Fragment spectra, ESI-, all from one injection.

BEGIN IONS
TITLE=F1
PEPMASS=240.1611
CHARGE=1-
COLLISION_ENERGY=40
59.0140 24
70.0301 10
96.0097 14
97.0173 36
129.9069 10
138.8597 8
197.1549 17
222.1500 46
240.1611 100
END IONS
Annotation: Likely formula C13H23NO3 ([M-H]-, ion C13H22NO3-). Eluted at 11.7 min.
Assigned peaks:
m/z 59.0140 C2H3O2-
m/z 70.0301 C3H4NO-
m/z 96.0097 C4H2NO2-
m/z 97.0173 C4H3NO2-•
m/z 197.1549 C12H21O2- (loss of HNCO)
m/z 222.1500 C13H20NO2- (loss of H2O)
m/z 240.1611 C13H22NO3- (precursor)

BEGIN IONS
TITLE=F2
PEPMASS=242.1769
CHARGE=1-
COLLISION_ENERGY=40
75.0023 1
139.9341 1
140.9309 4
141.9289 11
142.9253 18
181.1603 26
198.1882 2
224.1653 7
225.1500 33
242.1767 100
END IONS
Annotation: Likely formula C13H25NO3 ([M-H]-, ion C13H24NO3-). Likely class: Fatty Acyls. Eluted at 10.8 min.
Structure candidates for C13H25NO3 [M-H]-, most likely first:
13-amino-13-oxotridecanoic acid, NC(=O)CCCCCCCCCCCC(=O)O (in silico): 0.17
other: 0.83
Assigned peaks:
m/z 181.1603 C12H21O- (loss of CH3NO2)
m/z 224.1653 C13H22NO2- (loss of H2O)
m/z 225.1500 C13H21O3- (loss of NH3)
m/z 242.1767 C13H24NO3- (precursor)

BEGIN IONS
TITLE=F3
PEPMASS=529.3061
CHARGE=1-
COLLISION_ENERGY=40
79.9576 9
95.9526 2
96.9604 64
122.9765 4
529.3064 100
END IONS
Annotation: Likely formula C24H50O10S ([M-H]-, ion C24H49O10S-). Likely class: Organic sulfuric acids and derivatives. Eluted at 14.3 min.
Structure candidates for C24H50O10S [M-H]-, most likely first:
CCCCCCCCCCCCOCCOCCOCCOCCOCCOCCOS(=O)(=O)O: 0.48
other: 0.52
Assigned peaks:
m/z 96.9604 HO4S-
m/z 122.9765 C2H3O4S-
m/z 529.3064 C24H49O10S- (precursor)

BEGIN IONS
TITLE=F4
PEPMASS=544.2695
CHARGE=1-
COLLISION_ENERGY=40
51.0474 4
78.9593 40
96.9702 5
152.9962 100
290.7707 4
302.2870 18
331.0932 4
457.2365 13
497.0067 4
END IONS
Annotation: [M-H]- of LPS 20:4, C26H44NO9P. Eluted at 14.3 min.
Assigned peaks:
m/z 78.9593 O3P-
m/z 96.9702 H2O4P-
m/z 152.9962 C3H6O5P-
m/z 302.2870 C21H36N-
m/z 457.2365 C23H38O7P- (loss of C3H5NO2)

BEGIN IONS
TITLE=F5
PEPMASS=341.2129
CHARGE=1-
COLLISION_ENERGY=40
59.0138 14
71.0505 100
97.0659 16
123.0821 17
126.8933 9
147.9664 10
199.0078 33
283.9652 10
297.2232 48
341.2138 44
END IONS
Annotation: Likely formula C22H30O3 ([M-H]-, ion C22H29O3-). Eluted at 13.4 min.
Assigned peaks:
m/z 59.0138 C2H3O2-
m/z 71.0505 C4H7O-
m/z 97.0659 C6H9O-
m/z 123.0821 C8H11O-
m/z 297.2232 C21H29O- (loss of CO2)
m/z 341.2138 C22H29O3- (precursor)

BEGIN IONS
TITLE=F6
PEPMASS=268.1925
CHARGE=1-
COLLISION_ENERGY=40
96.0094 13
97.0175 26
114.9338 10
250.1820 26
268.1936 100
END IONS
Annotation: Composition C15H26NO3-; not identified further. Eluted at 12.7 min.
Assigned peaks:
m/z 96.0094 C4H2NO2-
m/z 97.0175 C4H3NO2-•
m/z 250.1820 C15H24NO2- (loss of H2O)
m/z 268.1936 C15H26NO3- (precursor)

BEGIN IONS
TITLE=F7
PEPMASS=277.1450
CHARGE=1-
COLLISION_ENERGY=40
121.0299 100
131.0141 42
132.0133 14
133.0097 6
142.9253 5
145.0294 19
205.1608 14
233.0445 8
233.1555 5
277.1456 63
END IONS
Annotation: Likely formula C16H22O4 ([M-H]-, ion C16H21O4-). Likely class: Benzene and substituted derivatives. Eluted at 13.0 min.
Structure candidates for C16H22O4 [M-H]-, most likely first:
Mono(2-ethylhexyl) terephthalate, CCCCC(CC)COC(=O)c1ccc(C(=O)O)cc1: 0.29
3-(2-ethylhexoxycarbonyl)benzoic acid, CCCCC(CC)COC(=O)c1cccc(C(=O)O)c1: 0.05
4-octoxycarbonylbenzoic acid, CCCCCCCCOC(=O)c1ccc(C(=O)O)cc1: 0.04
other: 0.62
Assigned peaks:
m/z 121.0299 C7H5O2-
m/z 145.0294 C9H5O2-
m/z 205.1608 C14H21O- (loss of C2O3)
m/z 233.1555 C15H21O2- (loss of CO2)
m/z 277.1456 C16H21O4- (precursor)

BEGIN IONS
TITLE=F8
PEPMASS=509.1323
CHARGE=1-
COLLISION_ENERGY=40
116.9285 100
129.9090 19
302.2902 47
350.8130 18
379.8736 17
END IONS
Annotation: Unassigned. Eluted at 13.9 min.

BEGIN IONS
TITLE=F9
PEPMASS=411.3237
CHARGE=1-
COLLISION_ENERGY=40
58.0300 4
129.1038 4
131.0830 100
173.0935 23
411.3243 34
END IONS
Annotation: Likely formula C23H44N2O4 ([M-H]-, ion C23H43N2O4-). Likely class: Carboxylic acids and derivatives. Eluted at 14.3 min.
Assigned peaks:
m/z 129.1038 C6H13N2O-
m/z 131.0830 C5H11N2O2-
m/z 173.0935 C7H13N2O3-
m/z 411.3243 C23H43N2O4- (precursor)

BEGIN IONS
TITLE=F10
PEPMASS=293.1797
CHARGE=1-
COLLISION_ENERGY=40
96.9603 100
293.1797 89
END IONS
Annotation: Likely formula C14H30O4S ([M-H]-, ion C14H29O4S-). Likely class: Organic sulfuric acids and derivatives. Eluted at 14.4 min.
Structure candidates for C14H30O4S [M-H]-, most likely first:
Myristyl sulfate, CCCCCCCCCCCCCCOS(=O)(=O)O: 0.30
sodium-tetradecyl-sulfate, CCCCC(CC)CCC(CC(C)C)OS(=O)(=O)O: 0.14
other: 0.56
Assigned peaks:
m/z 96.9603 HO4S-
m/z 293.1797 C14H29O4S- (precursor)

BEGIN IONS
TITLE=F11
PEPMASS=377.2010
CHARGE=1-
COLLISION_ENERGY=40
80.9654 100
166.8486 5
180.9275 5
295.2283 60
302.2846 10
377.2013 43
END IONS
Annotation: Composition C18H33O6S-; not identified further. Eluted at 12.1 min.
Assigned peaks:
m/z 80.9654 HO3S-
m/z 295.2283 C18H31O3- (loss of H2O3S)
m/z 377.2013 C18H33O6S- (precursor)

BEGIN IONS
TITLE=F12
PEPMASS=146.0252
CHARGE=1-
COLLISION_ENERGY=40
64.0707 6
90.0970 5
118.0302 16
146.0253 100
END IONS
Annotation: Likely formula C8H5NO2 ([M-H]-, ion C8H4NO2-). Eluted at 8.1 min.
Structure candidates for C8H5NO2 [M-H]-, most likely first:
Isatin, O=C1C(O)=Nc2ccccc21: 0.48
1H-indole-6,7-dione, O=C1C=Cc2cc[nH]c2C1=O: 0.08
2-hydroxy-4-isocyanobenzaldehyde, [C-]#[N+]c1ccc(C=O)c(O)c1: 0.07
other: 0.37
Assigned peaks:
m/z 118.0302 C7H4NO- (loss of CO)
m/z 146.0253 C8H4NO2- (precursor)

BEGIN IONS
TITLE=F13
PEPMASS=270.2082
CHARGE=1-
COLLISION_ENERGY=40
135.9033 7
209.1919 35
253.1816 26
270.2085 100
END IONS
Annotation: Composition C15H28NO3-; not identified further. Eluted at 12.0 min.
Assigned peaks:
m/z 209.1919 C14H25O- (loss of CH3NO2)
m/z 253.1816 C15H25O3- (loss of NH3)
m/z 270.2085 C15H28NO3- (precursor)

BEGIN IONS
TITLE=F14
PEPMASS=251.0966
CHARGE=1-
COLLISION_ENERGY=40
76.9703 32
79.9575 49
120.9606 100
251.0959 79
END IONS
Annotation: Likely formula C10H20O5S ([M-H]-, ion C10H19O5S-). Likely class: Organic sulfonic acids and derivatives. Eluted at 11.8 min.
Structure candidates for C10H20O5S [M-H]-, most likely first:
2-octoxy-2-oxoethanesulfonic acid, CCCCCCCCOC(=O)CS(=O)(=O)O: 0.47
2-(6-methylheptoxy)-2-oxoethanesulfonic acid, CC(C)CCCCCOC(=O)CS(=O)(=O)O: 0.06
CCCCC(CC)COC(=O)CS(=O)(=O)O (in silico): 0.05
other: 0.42
Assigned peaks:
m/z 76.9703 CHO2S-
m/z 120.9606 C2HO4S-
m/z 251.0959 C10H19O5S- (precursor)

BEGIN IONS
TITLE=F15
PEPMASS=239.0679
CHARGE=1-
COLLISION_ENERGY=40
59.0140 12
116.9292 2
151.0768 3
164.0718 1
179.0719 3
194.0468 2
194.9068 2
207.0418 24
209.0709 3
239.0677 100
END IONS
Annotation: Composition C10H11N2O5-; not identified further. Likely class: Phenols. Eluted at 11.6 min.
Assigned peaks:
m/z 59.0140 C2H3O2-
m/z 151.0768 C9H11O2- (loss of CN2O3)
m/z 164.0718 C9H10NO2- (loss of CHNO3)
m/z 194.0468 C9H8NO4- (loss of CH3NO)
m/z 207.0418 C9H7N2O4- (loss of CH4O)
m/z 239.0677 C10H11N2O5- (precursor)

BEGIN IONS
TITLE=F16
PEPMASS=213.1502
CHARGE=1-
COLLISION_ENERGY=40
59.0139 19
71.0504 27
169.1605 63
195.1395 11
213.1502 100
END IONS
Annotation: Likely formula C12H22O3 ([M-H]-, ion C12H21O3-). Eluted at 12.4 min.
Assigned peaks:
m/z 59.0139 C2H3O2-
m/z 71.0504 C4H7O-
m/z 169.1605 C11H21O- (loss of CO2)
m/z 195.1395 C12H19O2- (loss of H2O)
m/z 213.1502 C12H21O3- (precursor)

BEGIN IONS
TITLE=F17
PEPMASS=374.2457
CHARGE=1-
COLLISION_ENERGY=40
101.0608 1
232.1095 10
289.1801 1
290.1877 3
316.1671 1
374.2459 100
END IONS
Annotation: Composition C21H32N3O3-; not identified further. Likely class: Benzene and substituted derivatives. Eluted at 11.9 min.
Assigned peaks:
m/z 101.0608 C5H9O2-
m/z 232.1095 C12H14N3O2-
m/z 289.1801 C16H23N3O2-•
m/z 290.1877 C16H24N3O2- (loss of C5H8O)
m/z 316.1671 C17H22N3O3- (loss of C4H10)
m/z 374.2459 C21H32N3O3- (precursor)

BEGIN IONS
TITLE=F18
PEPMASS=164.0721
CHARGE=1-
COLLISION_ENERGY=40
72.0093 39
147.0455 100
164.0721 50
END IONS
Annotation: Composition C9H10NO2-; not identified further. Likely class: Carboxylic acids and derivatives. Eluted at 4.7 min.
Assigned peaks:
m/z 72.0093 C2H2NO2- (loss of C7H8)
m/z 147.0455 C9H7O2- (loss of NH3)
m/z 164.0721 C9H10NO2- (precursor)

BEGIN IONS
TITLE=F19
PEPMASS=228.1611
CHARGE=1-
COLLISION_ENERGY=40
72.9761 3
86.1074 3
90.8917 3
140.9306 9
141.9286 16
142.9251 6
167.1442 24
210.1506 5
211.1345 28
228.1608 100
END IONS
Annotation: Likely formula C12H23NO3 ([M-H]-, ion C12H22NO3-). Eluted at 10.1 min.
Structure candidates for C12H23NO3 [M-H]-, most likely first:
12-amino-12-oxododecanoic acid, NC(=O)CCCCCCCCCCC(=O)O (in silico): 0.20
other: 0.80
Assigned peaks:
m/z 167.1442 C11H19O- (loss of CH3NO2)
m/z 210.1506 C12H20NO2- (loss of H2O)
m/z 211.1345 C12H19O3- (loss of NH3)
m/z 228.1608 C12H22NO3- (precursor)

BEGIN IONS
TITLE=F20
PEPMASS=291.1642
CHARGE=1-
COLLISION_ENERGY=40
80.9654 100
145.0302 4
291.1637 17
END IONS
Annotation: Composition C14H27O4S-; not identified further. Eluted at 13.6 min.
Assigned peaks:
m/z 80.9654 HO3S-
m/z 291.1637 C14H27O4S- (precursor)

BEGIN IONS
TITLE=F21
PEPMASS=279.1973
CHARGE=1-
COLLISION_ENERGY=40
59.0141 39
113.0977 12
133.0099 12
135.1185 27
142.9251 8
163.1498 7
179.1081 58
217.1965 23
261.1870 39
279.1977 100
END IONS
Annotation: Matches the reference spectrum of FA 17:3;O: C17H28O3, ion [M-H]-. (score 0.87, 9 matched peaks). Eluted at 12.8 min.
Assigned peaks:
m/z 59.0141 C2H3O2-
m/z 113.0977 C7H13O-
m/z 135.1185 C10H15-
m/z 163.1498 C12H19-
m/z 179.1081 C11H15O2-
m/z 217.1965 C16H25- (loss of CH2O3)
m/z 261.1870 C17H25O2- (loss of H2O)
m/z 279.1977 C17H27O3- (precursor)

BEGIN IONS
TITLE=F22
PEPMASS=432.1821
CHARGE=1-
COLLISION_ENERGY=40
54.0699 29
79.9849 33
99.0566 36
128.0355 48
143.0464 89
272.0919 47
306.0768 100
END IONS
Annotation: Likely formula C18H31N3O7S ([M-H]-, ion C18H30N3O7S-). Likely class: Carboxylic acids and derivatives. Eluted at 9.7 min.
Structure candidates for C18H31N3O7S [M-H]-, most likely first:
CCCCCC(CC=O)SCC(NC(=O)CCC(N)C(=O)O)C(=O)NCC(=O)O: 0.19
other: 0.81
Assigned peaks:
m/z 99.0566 C4H7N2O-
m/z 128.0355 C5H6NO3-
m/z 143.0464 C5H7N2O3-
m/z 272.0919 C12H16O7-•
m/z 306.0768 C10H16N3O6S-

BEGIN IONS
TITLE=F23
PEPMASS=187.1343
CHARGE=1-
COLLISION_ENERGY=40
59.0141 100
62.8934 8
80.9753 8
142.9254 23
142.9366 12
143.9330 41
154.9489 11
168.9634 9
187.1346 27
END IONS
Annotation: Composition C10H19O3-; not identified further. Eluted at 11.7 min.
Assigned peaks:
m/z 59.0141 C2H3O2-
m/z 187.1346 C10H19O3- (precursor)

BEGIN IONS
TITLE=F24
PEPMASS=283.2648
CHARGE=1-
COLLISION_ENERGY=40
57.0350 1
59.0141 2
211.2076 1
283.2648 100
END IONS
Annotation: Composition C18H35O2-; not identified further. Possibly formed in the source. Eluted at 14.2 min.
Assigned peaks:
m/z 57.0350 C3H5O-
m/z 59.0141 C2H3O2-
m/z 211.2076 C14H27O- (loss of C4H8O)
m/z 283.2648 C18H35O2- (precursor)

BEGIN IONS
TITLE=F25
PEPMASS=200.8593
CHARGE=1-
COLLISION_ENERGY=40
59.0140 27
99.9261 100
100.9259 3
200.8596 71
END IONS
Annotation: No confident match or formula. Eluted at 7.3 min.

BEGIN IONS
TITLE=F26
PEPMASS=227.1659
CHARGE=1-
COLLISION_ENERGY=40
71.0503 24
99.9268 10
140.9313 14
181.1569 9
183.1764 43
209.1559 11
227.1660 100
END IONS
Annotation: Likely formula C13H24O3 ([M-H]-, ion C13H23O3-). Eluted at 12.9 min.
Structure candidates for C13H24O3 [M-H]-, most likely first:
11-oxotridecanoic acid, CCC(=O)CCCCCCCCCC(=O)O: 0.23
4-oxotridecanoic acid, CCCCCCCCCC(=O)CCC(=O)O: 0.11
10-keto tridecanoic acid, CCCC(=O)CCCCCCCCC(=O)O: 0.04
12-keto tridecanoic acid, CC(=O)CCCCCCCCCCC(=O)O: 0.03
other: 0.59
Assigned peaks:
m/z 71.0503 C4H7O-
m/z 183.1764 C12H23O- (loss of CO2)
m/z 209.1559 C13H21O2- (loss of H2O)
m/z 227.1660 C13H23O3- (precursor)

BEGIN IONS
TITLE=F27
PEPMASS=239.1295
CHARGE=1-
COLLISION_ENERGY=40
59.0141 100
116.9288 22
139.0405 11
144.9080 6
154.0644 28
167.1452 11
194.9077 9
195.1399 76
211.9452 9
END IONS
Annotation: Composition C13H19O4-; not identified further. Eluted at 11.9 min.
Assigned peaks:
m/z 59.0141 C2H3O2-
m/z 139.0405 C7H7O3-
m/z 154.0644 C8H10O3-•
m/z 167.1452 C11H19O- (loss of C2O3)
m/z 195.1399 C12H19O2- (loss of CO2)

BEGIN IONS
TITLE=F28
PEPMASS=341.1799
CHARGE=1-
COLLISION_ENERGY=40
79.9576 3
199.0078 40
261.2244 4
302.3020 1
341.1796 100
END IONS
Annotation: Composition C18H29O4S-; not identified further. Eluted at 14.4 min.
Assigned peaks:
m/z 199.0078 C8H7O4S-
m/z 341.1796 C18H29O4S- (precursor)

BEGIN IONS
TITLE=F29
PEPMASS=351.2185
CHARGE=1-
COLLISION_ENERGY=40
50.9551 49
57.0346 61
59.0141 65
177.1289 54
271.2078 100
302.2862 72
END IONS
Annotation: Composition C20H31O5-; not identified further. Eluted at 12.0 min.
Structure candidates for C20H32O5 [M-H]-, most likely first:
CCC(O)C1CC(O)C(O)C1C=CCC=CCC=CCCCC(=O)O: 0.10
other: 0.90
Assigned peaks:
m/z 57.0346 C3H5O-
m/z 59.0141 C2H3O2-
m/z 177.1289 C12H17O-
m/z 271.2078 C19H27O- (loss of CH4O4)

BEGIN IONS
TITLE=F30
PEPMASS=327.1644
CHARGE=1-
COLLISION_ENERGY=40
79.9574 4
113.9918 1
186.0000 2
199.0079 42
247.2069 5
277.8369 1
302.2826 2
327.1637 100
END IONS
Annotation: Likely formula C17H28O4S ([M-H]-, ion C17H27O4S-). Eluted at 14.1 min.
Assigned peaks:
m/z 199.0079 C8H7O4S-
m/z 247.2069 C17H27O- (loss of SO3)
m/z 327.1637 C17H27O4S- (precursor)

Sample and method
Source: Mus musculus
Mass spectrometer: Thermo Q Exactive HF hybrid Orbitrap
Preparation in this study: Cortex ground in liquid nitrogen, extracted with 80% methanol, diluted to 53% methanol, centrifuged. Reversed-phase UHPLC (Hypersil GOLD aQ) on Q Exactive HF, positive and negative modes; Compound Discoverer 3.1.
This injection: genotype: wild type; strain: FVB129 (wild-type control for FMR1); material: anterior cingulate cortex; treatment: WT; sample source: Anterior Cingulate Cortex
Title: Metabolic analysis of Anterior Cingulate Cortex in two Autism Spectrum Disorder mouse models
